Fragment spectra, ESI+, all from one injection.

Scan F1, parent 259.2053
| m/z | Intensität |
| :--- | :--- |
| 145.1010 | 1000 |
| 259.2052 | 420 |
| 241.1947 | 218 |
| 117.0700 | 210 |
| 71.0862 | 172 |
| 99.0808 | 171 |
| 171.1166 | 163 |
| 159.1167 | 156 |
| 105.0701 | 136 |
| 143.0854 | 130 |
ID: Composition C18H27O+; not identified further. Confidence 1.00. Elutes at 638 s.
Peak assignments: m/z 71.0862 C5H11+; m/z 99.0808 C6H11O+; m/z 105.0701 C8H9+; m/z 117.0700 C9H9+; m/z 143.0854 C11H11+; m/z 145.1010 C11H13+; m/z 159.1167 C12H15+; m/z 171.1166 C13H15+ (loss of C5H12O); m/z 241.1947 C18H25+ (loss of H2O); m/z 259.2052 C18H27O+ (precursor)

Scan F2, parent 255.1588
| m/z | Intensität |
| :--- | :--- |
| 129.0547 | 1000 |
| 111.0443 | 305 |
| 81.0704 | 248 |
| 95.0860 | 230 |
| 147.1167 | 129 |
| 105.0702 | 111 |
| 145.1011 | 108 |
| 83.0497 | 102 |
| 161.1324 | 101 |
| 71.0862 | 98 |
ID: Likely formula C14H22O4 ([M+H]+, ion C14H23O4+). Confidence 0.95. Elutes at 640 s.
Peak assignments: m/z 71.0862 C5H11+; m/z 81.0704 C6H9+; m/z 83.0497 C5H7O+; m/z 95.0860 C7H11+; m/z 105.0702 C8H9+; m/z 111.0443 C6H7O2+; m/z 129.0547 C6H9O3+; m/z 145.1011 C11H13+; m/z 147.1167 C11H15+; m/z 161.1324 C12H17+ (loss of C2H6O4)

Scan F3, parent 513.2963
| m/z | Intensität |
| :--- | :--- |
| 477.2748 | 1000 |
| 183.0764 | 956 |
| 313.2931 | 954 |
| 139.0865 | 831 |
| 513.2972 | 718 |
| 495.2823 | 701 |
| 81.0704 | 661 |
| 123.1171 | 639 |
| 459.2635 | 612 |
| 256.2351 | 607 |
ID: Likely formula C29H40N2O6 ([M+H]+, ion C29H41N2O6+). Confidence 0.97. Elutes at 641 s.
Peak assignments: m/z 81.0704 C6H9+; m/z 123.1171 C9H15+; m/z 139.0865 C7H11N2O+; m/z 183.0764 C8H11N2O3+; m/z 459.2635 C29H35N2O3+ (loss of 3 H2O); m/z 477.2748 C29H37N2O4+ (loss of 2 H2O); m/z 513.2972 C29H41N2O6+ (precursor)

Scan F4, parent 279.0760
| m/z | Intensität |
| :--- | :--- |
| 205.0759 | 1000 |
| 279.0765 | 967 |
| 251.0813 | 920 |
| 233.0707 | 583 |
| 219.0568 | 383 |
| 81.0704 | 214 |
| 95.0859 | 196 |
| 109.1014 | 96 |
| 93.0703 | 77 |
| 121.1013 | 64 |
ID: Likely formula C16H10N2O3 ([M+H]+, ion C16H11N2O3+). Confidence 0.92. Elutes at 643 s.
Candidates for C16H10N2O3 [M+H]+, with the chance of each: 1-(furan-3-yl)-9H-pyrido[3,4-b]indole-3-carboxylic acid, O=C(O)c1cc2c([nH]c3ccccc32)c(-c2ccoc2)n1: 23%; Dehydroxymethylflazine, O=C(O)c1cc2c([nH]c3ccccc32)c(-c2ccco2)n1: 23%; O=C(O)C(=O)c1c[nH]c2c1ccc1c3ccccc3[nH]c12: 4%; 11-oxo-5,10-dihydroindolo[3,2-b]quinoline-9-carboxylic acid, O=C(O)c1cccc2c1[nH]c1c(=O)c3ccccc3[nH]c12: 3%; not listed: 47%
Peak assignments: m/z 205.0759 C14H9N2+ (loss of C2H2O3); m/z 233.0707 C15H9N2O+ (loss of CH2O2); m/z 251.0813 C15H11N2O2+ (loss of CO); m/z 279.0765 C16H11N2O3+ (precursor)

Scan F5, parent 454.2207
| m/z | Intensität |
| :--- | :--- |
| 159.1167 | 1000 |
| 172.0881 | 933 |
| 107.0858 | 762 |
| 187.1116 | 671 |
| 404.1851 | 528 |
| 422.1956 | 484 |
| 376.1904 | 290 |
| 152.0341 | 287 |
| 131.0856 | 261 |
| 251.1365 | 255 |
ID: Composition C26H32NO6+; not identified further. Confidence 0.94. Elutes at 647 s.
Peak assignments: m/z 107.0858 C8H11+; m/z 131.0856 C10H11+; m/z 152.0341 C7H6NO3+; m/z 159.1167 C12H15+; m/z 172.0881 C12H12O+•; m/z 187.1116 C13H15O+; m/z 376.1904 C24H26NO3+ (loss of C2H6O3); m/z 404.1851 C25H26NO4+ (loss of CH6O2); m/z 422.1956 C25H28NO5+ (loss of CH4O)

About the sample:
Acquired on: Q Exactive
Sample: run type: medium control; medium: modified maltose-yeast extract-malt extract agar
Title: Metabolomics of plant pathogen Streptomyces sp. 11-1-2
Tags: Streptomyces, Phytotoxin, Plant pathogen, metabolomics
